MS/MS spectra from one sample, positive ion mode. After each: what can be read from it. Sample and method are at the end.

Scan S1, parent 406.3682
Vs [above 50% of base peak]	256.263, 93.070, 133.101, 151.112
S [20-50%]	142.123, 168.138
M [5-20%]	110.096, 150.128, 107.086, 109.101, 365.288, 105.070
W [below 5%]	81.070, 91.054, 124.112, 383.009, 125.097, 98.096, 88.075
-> Ion formula C26H48NO2+; adduct and structure open. Retention time: 703 s.
Fragment ions: 81.070 C6H9+ | 93.070 C7H9+ | 105.070 C8H9+ | 107.086 C8H11+ | 109.101 C8H13+ | 110.096 C7H12N+ | 133.101 C10H13+ | 142.123 C8H16NO+ | 150.128 C10H16N+ | 151.112 C10H15O+ | 168.138 C10H18NO+ | 256.263 C16H34NO+ loss of C10H14O

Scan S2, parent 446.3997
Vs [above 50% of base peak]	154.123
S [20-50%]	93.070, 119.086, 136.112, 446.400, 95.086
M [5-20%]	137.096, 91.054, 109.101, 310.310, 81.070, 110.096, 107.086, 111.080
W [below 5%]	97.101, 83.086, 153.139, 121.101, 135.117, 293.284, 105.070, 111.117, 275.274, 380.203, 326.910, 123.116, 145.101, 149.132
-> Ion formula C29H52NO2+; adduct and structure open. Retention time: 732 s.
Fragment ions: 81.070 C6H9+ | 91.054 C7H7+ | 93.070 C7H9+ | 95.086 C7H11+ | 97.101 C7H13+ | 107.086 C8H11+ | 109.101 C8H13+ | 110.096 C7H12N+ | 111.080 C7H11O+ | 119.086 C9H11+ | 136.112 C9H14N+ | 137.096 C9H13O+ | 154.123 C9H16NO+ | 310.310 C20H40NO+ loss of C9H12O | 446.400 C29H52NO2+ precursor

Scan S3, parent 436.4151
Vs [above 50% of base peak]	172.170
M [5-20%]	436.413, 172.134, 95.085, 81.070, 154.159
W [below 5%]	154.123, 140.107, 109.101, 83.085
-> Ion formula C28H54NO2+; adduct and structure open. Retention time: 715 s.
Fragment ions: 81.070 C6H9+ | 95.085 C7H11+ | 154.123 C9H16NO+ | 154.159 C10H20N+ | 172.134 C9H18NO2+ | 172.170 C10H22NO+ | 436.413 C28H54NO2+ precursor

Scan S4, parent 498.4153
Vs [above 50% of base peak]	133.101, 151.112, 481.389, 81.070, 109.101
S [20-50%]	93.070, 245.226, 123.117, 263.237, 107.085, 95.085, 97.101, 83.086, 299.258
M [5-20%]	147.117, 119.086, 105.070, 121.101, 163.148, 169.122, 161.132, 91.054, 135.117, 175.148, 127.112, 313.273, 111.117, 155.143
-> Ion C29H56NO5+, likely [M+NH4]+ of C29H52O5; structure open. Retention time: 717 s.
Fragment ions: 81.070 C6H9+ | 83.086 C6H11+ | 91.054 C7H7+ | 93.070 C7H9+ | 95.085 C7H11+ | 97.101 C7H13+ | 105.070 C8H9+ | 107.085 C8H11+ | 109.101 C8H13+ | 111.117 C8H15+ | 119.086 C9H11+ | 121.101 C9H13+ | 123.117 C9H15+ | 127.112 C8H15O+ | 133.101 C10H13+ | 135.117 C10H15+ | 147.117 C11H15+ | 151.112 C10H15O+ | 155.143 C10H19O+ | 161.132 C12H17+ | 163.148 C12H19+ | 169.122 C10H17O2+ | 175.148 C13H19+ | 245.226 C18H29+ | 263.237 C18H31O+ | 299.258 C18H35O3+ loss of C11H21NO2 | 313.273 C19H37O3+ loss of C10H19NO2 | 481.389 C29H53O5+ loss of NH3

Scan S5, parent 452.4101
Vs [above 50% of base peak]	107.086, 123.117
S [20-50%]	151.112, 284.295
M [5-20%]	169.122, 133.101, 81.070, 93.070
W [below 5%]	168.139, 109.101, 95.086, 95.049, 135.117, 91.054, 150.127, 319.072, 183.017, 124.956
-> Best ion formula, uncertain: C28H54NO3+. Retention time: 711 s.
Fragment ions: 81.070 C6H9+ | 93.070 C7H9+ | 107.086 C8H11+ | 123.117 C9H15+ | 133.101 C10H13+ | 151.112 C10H15O+ | 169.122 C10H17O2+ | 284.295 C18H38NO+ loss of C10H16O2

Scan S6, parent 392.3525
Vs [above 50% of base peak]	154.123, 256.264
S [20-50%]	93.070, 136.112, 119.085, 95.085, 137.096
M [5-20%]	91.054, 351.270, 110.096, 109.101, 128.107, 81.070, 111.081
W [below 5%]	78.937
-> Ion formula C25H46NO2+; adduct and structure open. Retention time: 698 s.
Fragment ions: 81.070 C6H9+ | 91.054 C7H7+ | 93.070 C7H9+ | 95.085 C7H11+ | 109.101 C8H13+ | 110.096 C7H12N+ | 111.081 C7H11O+ | 119.085 C9H11+ | 128.107 C7H14NO+ | 136.112 C9H14N+ | 137.096 C9H13O+ | 154.123 C9H16NO+ | 256.264 C16H34NO+ loss of C9H12O

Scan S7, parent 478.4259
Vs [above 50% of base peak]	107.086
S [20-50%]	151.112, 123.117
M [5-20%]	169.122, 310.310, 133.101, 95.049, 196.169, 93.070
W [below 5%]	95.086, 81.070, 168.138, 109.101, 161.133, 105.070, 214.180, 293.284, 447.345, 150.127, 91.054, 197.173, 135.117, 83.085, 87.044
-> Ion formula C30H56NO3+; adduct and structure open. Retention time: 711 s.
Fragment ions: 93.070 C7H9+ | 95.049 C6H7O+ | 107.086 C8H11+ | 123.117 C9H15+ | 133.101 C10H13+ | 151.112 C10H15O+ | 169.122 C10H17O2+ | 196.169 C12H22NO+ | 310.310 C20H40NO+ loss of C10H16O2

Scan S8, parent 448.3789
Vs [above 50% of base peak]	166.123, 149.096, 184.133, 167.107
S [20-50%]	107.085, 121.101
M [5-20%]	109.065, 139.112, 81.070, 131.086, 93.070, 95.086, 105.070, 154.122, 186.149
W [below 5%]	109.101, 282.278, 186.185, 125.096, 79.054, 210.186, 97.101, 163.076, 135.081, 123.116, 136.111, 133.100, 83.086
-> Best ion formula, uncertain: C28H50NO3+. Retention time: 703 s.
Fragment ions: 81.070 C6H9+ | 93.070 C7H9+ | 95.086 C7H11+ | 105.070 C8H9+ | 107.085 C8H11+ | 109.065 C7H9O+ | 121.101 C9H13+ | 131.086 C10H11+ | 139.112 C9H15O+ | 149.096 C10H13O+ | 154.122 C9H16NO+ | 166.123 C10H16NO+ | 167.107 C10H15O2+ | 184.133 C10H18NO2+ | 186.149 C10H20NO2+

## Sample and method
Source given for the study: environmental samples
Instrument: Q Exactive
Preparation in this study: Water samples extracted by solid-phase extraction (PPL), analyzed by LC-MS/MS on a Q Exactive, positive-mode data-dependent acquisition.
Extract: solid-phase extraction (PPL)
Material: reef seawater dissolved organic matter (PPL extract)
Setting: coral reef, Moorea
Data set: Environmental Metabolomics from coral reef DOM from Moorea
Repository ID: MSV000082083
